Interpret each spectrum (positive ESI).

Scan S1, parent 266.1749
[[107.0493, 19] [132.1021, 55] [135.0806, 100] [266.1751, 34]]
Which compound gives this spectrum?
Ion formula C15H24NO3+; adduct and structure open. Retention time: 9.0 min.
Peak formulas, by exact mass: 107.0493: C7H7O+; 132.1021: C6H14NO2+; 135.0806: C9H11O+; 266.1751: C15H24NO3+ (precursor)

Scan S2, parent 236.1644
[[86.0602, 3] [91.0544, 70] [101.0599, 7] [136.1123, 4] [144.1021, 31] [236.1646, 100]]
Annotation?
Ion C14H22NO2+, likely [M]+ of C14H22NO2; structure open. Retention time: 9.3 min.
Structure candidates for C14H22NO2 [M]+, most likely first: C[N+](C)(CCCCC(=O)O)Cc1ccccc1 (in silico), p=0.17; other, p=0.83
Peak formulas, by exact mass: 91.0544: C7H7+; 101.0599: C5H9O2+; 136.1123: C9H14N+; 144.1021: C7H14NO2+ (C7H8 lost); 236.1646: C14H22NO2+ (precursor)

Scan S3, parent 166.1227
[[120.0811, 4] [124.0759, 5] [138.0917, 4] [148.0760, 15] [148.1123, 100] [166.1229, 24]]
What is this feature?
Ion formula C10H16NO+; adduct and structure open. Retention time: 9.3 min.
Peak formulas, by exact mass: 120.0811: C8H10N+ (C2H6O lost); 124.0759: C7H10NO+ (C3H6 lost); 138.0917: C8H12NO+ (C2H4 lost); 148.1123: C10H14N+ (H2O lost); 166.1229: C10H16NO+ (precursor)

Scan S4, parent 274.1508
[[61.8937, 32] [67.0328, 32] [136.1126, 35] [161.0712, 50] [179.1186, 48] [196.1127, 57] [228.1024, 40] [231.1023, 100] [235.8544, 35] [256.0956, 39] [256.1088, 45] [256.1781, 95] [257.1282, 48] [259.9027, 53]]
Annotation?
Unassigned. Retention time: 9.3 min.

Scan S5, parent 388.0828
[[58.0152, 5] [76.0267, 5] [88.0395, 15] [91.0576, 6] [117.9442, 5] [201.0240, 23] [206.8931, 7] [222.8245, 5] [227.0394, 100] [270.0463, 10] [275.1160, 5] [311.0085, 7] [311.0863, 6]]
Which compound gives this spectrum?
Unassigned. Retention time: 9.5 min.

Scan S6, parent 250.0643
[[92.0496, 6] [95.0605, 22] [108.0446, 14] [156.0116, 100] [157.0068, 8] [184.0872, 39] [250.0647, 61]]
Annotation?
C11H11N3O2S, seen as [M+H]+. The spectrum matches Sulfapyridine, Nc1ccc(S(=O)(=O)Nc2ccccn2)cc1 (MSI level 2). Belongs to Benzenoids / Benzene and substituted derivatives. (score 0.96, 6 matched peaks). Retention time: 9.5 min.
Peak formulas, by exact mass: 92.0496: C6H6N+ (piece *c1ccc(N)cc1); 95.0605: C5H7N2+ (piece *Nc1ccccn1); 108.0446: C6H6NO+; 156.0116: C6H6NO2S+ (piece *S(=O)(=O)c1ccc(N)cc1); 157.0068: C5H5N2O2S+ (piece *S(=O)(=O)Nc1ccccn1); 184.0872: C11H10N3+ (H2O2S lost); 250.0647: C11H12N3O2S+ (precursor)

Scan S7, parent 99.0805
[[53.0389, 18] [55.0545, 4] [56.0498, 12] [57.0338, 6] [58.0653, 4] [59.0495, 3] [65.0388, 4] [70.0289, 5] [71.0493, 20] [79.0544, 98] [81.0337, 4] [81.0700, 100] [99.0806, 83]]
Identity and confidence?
Ion C6H11O+, likely [M+H]+ of C6H10O; structure open. Retention time: 9.6 min.
Structure candidates for C6H10O [M+H]+, most likely first: Cyclohexanone, O=C1CCCCC1, p=0.12; 3-methylcyclopentanone, CC1CCC(=O)C1, p=0.08; 4-hexen-3-one, CC=CC(=O)CC, p=0.07; other, p=0.73
Peak formulas, by exact mass: 53.0389: C4H5+ (C2H6O lost); 57.0338: C3H5O+ (C3H6 lost); 71.0493: C4H7O+ (C2H4 lost); 81.0700: C6H9+ (H2O lost); 99.0806: C6H11O+ (precursor)

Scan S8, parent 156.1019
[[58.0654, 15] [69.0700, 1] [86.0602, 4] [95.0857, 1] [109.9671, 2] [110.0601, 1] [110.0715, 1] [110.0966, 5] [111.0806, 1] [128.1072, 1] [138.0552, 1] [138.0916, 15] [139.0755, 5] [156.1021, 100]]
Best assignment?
Ion formula C8H14NO2+; adduct and structure open. Retention time: 9.6 min.
Peak formulas, by exact mass: 58.0654: C3H8N+ (C5H6O2 lost); 69.0700: C5H9+ (C3H5NO2 lost); 86.0602: C4H8NO+ (C4H6O lost); 95.0857: C7H11+ (CH3NO2 lost); 110.0601: C6H8NO+ (C2H6O lost); 110.0966: C7H12N+ (CH2O2 lost); 111.0806: C7H11O+ (CH3NO lost); 128.1072: C7H14NO+ (CO lost); 138.0916: C8H12NO+ (H2O lost); 139.0755: C8H11O2+ (NH3 lost); 156.1021: C8H14NO2+ (precursor)

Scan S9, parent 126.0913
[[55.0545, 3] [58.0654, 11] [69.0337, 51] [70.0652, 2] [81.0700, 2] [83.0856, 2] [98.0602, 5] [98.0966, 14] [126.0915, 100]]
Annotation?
Ion formula C7H12NO+; adduct and structure open. Retention time: 9.6 min.
Peak formulas, by exact mass: 55.0545: C4H7+ (C3H5NO lost); 58.0654: C3H8N+ (C4H4O lost); 69.0337: C4H5O+ (C3H7N lost); 81.0700: C6H9+ (CH3NO lost); 83.0856: C6H11+ (HNCO lost); 98.0602: C5H8NO+ (C2H4 lost); 98.0966: C6H12N+ (CO lost); 126.0915: C7H12NO+ (precursor)

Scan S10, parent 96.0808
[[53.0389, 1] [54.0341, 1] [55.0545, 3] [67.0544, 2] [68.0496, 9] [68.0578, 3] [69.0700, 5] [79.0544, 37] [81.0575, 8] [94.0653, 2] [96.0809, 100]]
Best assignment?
Ion formula C6H10N+; adduct and structure open. Retention time: 10.0 min.
Peak formulas, by exact mass: 55.0545: C4H7+ (C2H3N lost); 67.0544: C5H7+ (CH3N lost); 68.0496: C4H6N+ (C2H4 lost); 69.0700: C5H9+ (HCN lost); 79.0544: C6H7+ (NH3 lost); 96.0809: C6H10N+ (precursor)

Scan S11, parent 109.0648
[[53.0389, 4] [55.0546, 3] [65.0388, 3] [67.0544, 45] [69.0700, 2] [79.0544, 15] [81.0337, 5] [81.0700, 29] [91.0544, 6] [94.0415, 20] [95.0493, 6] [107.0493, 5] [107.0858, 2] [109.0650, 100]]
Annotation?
Ion formula C7H9O+; adduct and structure open. Possibly formed in the source. Retention time: 10.0 min.
Peak formulas, by exact mass: 53.0389: C4H5+ (C3H4O lost); 55.0546: C4H7+ (C3H2O lost); 65.0388: C5H5+ (C2H4O lost); 67.0544: C5H7+ (C2H2O lost); 79.0544: C6H7+ (CH2O lost); 81.0337: C5H5O+ (C2H4 lost); 81.0700: C6H9+ (CO lost); 91.0544: C7H7+ (H2O lost); 94.0415: C6H6O+•; 95.0493: C6H7O+ (CH2 lost); 109.0650: C7H9O+ (precursor)

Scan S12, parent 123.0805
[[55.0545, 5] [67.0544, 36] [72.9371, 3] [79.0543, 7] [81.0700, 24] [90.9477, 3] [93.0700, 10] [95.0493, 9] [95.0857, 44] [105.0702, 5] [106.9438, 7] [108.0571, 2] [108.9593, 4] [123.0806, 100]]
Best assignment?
Ion C8H11O+, likely [M+H]+ of C8H10O; structure open. Class: Phenols. Retention time: 10.1 min.
Structure candidates for C8H10O [M+H]+, most likely first: 3,4-Xylenol, Cc1ccc(O)cc1C, p=0.06; 2-Methylbenzyl alcohol, Cc1ccccc1CO, p=0.04; 2,4-dimethylphenol, Cc1ccc(O)c(C)c1, p=0.04; 4-Ethylphenol, CCc1ccc(O)cc1, p=0.04; 2,6-Xylenol, Cc1cccc(C)c1O, p=0.04; other, p=0.78
Peak formulas, by exact mass: 55.0545: C4H7+ (C4H4O lost); 67.0544: C5H7+ (C3H4O lost); 79.0543: C6H7+ (C2H4O lost); 81.0700: C6H9+ (C2H2O lost); 93.0700: C7H9+ (CH2O lost); 95.0493: C6H7O+ (C2H4 lost); 95.0857: C7H11+ (CO lost); 105.0702: C8H9+ (H2O lost); 123.0806: C8H11O+ (precursor)

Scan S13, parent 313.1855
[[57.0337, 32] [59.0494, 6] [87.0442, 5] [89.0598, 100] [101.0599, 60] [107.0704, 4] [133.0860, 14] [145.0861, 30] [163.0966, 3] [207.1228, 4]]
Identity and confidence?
Ion C13H29O8+, likely [M+H]+ of C13H28O8; structure open. Class: Glycerolipids. Retention time: 10.2 min.
Structure candidates for C13H28O8 [M+H]+, most likely first: OCCOCCOCCOCC(O)COCCOCCO (in silico), p=0.13; OCCOCCOCCOCC(CO)OCCOCCO, p=0.08; OCCOCCOCC(COCCO)OCCOCCO, p=0.04; pentaerythritol ethoxylate (3/4 EO/OH), OCCOCC(COCCO)(COCCO)COCCO, p=0.03; other, p=0.72
Peak formulas, by exact mass: 57.0337: C3H5O+; 59.0494: C3H7O+; 87.0442: C4H7O2+; 89.0598: C4H9O2+; 101.0599: C5H9O2+; 107.0704: C4H11O3+; 133.0860: C6H13O3+; 145.0861: C7H13O3+

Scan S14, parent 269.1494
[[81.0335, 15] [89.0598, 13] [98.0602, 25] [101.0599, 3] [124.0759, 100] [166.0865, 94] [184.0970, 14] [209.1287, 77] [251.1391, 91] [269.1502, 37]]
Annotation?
Ion C13H21N2O4+, likely [M+H]+ of C13H20N2O4; structure open. Retention time: 10.2 min.
Structure candidates for C13H20N2O4 [M+H]+, most likely first: O=C(O)CC(CCN1CCCC1=O)N1CCCC1=O (in silico), p=0.15; other, p=0.85
Peak formulas, by exact mass: 81.0335: C5H5O+; 89.0598: C4H9O2+; 98.0602: C5H8NO+; 124.0759: C7H10NO+; 166.0865: C9H12NO2+; 184.0970: C9H14NO3+ (C4H7NO lost); 209.1287: C11H17N2O2+ (C2H4O2 lost); 251.1391: C13H19N2O3+ (H2O lost); 269.1502: C13H21N2O4+ (precursor)

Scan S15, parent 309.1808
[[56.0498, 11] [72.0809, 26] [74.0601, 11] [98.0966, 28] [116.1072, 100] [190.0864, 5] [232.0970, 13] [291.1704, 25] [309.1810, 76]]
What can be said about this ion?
Putatively Diacetolol (C16H24N2O4, [M+H]+): CC(=O)Nc1ccc(OCC(O)CNC(C)C)c(C(C)=O)c1. Retention time: 10.3 min.
Peak formulas, by exact mass: 56.0498: C3H6N+; 72.0809: C4H10N+ (piece *CNC(C)C); 74.0601: C3H8NO+; 98.0966: C6H12N+; 116.1072: C6H14NO+ (piece *CC(O)CNC(C)C); 190.0864: C11H12NO2+; 232.0970: C13H14NO3+ (C3H11NO lost); 291.1704: C16H23N2O3+ (H2O lost); 309.1810: C16H25N2O4+ (precursor)

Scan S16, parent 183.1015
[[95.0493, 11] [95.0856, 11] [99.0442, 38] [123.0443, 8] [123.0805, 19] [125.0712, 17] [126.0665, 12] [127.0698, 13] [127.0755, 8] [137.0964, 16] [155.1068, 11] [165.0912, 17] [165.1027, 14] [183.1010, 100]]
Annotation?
Ion formula C10H15O3+; adduct and structure open. Retention time: 10.4 min.
Peak formulas, by exact mass: 95.0493: C6H7O+ (C4H8O2 lost); 95.0856: C7H11+ (C3H4O3 lost); 99.0442: C5H7O2+ (C5H8O lost); 123.0443: C7H7O2+ (C3H8O lost); 123.0805: C8H11O+ (C2H4O2 lost); 127.0755: C7H11O2+ (C3H4O lost); 137.0964: C9H13O+ (CH2O2 lost); 155.1068: C9H15O2+ (CO lost); 165.0912: C10H13O2+ (H2O lost); 183.1010: C10H15O3+ (precursor)

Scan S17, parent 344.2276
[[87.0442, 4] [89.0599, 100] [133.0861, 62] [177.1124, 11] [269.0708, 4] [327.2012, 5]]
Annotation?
heptaethylene glycol, OCCOCCOCCOCCOCCOCCOCCO or a close isomer (C14H30O8, [M+NH4]+). Class: Organooxygen compounds. Retention time: 10.4 min.
Structure candidates for C14H30O8 [M+NH4]+, most likely first: heptaethylene glycol, OCCOCCOCCOCCOCCOCCOCCO, p=0.48; other, p=0.52
Peak formulas, by exact mass: 89.0599: C4H9O2+; 133.0861: C6H13O3+; 177.1124: C8H17O4+; 327.2012: C14H31O8+ (NH3 lost)

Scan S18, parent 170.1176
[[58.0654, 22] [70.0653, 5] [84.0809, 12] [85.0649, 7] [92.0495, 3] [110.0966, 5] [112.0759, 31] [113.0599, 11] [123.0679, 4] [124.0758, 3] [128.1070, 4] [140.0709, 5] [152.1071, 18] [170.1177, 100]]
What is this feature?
Ion C9H16NO2+, likely [M+H]+ of C9H15NO2; structure open. Retention time: 10.4 min.
Peak formulas, by exact mass: 58.0654: C3H8N+; 70.0653: C4H8N+; 84.0809: C5H10N+ (C4H6O2 lost); 85.0649: C5H9O+ (C4H7NO lost); 92.0495: C6H6N+ (C3H10O2 lost); 110.0966: C7H12N+ (C2H4O2 lost); 112.0759: C6H10NO+ (C3H6O lost); 113.0599: C6H9O2+ (C3H7N lost); 123.0679: C7H9NO+•; 124.0758: C7H10NO+ (C2H6O lost); 128.1070: C7H14NO+ (C2H2O lost); 140.0709: C7H10NO2+ (C2H6 lost); 152.1071: C9H14NO+ (H2O lost); 170.1177: C9H16NO2+ (precursor)

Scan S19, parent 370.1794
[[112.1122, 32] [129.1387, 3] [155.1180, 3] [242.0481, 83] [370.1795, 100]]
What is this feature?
Best structure, with high confidence: Amisulpride, CCN1CCCC1CNC(=O)c1cc(S(=O)(=O)CC)c(N)cc1OC (C17H27N3O4S, [M+H]+). Class: Benzene and substituted derivatives. Retention time: 10.6 min.
Structure candidates for C17H27N3O4S [M+H]+, most likely first: Amisulpride, CCN1CCCC1CNC(=O)c1cc(S(=O)(=O)CC)c(N)cc1OC, p=0.97; other, p=0.03
Peak formulas, by exact mass: 112.1122: C7H14N+ (piece *CC1CCCN1CC); 242.0481: C10H12NO4S+ (piece *C(=O)c1cc(S(=O)(=O)CC)c(N)cc1OC); 370.1795: C17H28N3O4S+ (precursor)

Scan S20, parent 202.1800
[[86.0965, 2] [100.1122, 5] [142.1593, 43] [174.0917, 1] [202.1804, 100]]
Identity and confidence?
Ion C11H24NO2+, likely [M+H]+ of C11H23NO2; structure open. Retention time: 10.6 min.
Peak formulas, by exact mass: 86.0965: C5H12N+; 100.1122: C6H14N+; 142.1593: C9H20N+ (C2H4O2 lost); 202.1804: C11H24NO2+ (precursor)

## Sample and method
Acquired on: Q Exactive HF
Material: river surface water
Extract: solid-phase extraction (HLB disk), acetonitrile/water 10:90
Setting: river, Luxembourg monitoring
Method: LC-HRMS Q Exactive HF, positive mode
Data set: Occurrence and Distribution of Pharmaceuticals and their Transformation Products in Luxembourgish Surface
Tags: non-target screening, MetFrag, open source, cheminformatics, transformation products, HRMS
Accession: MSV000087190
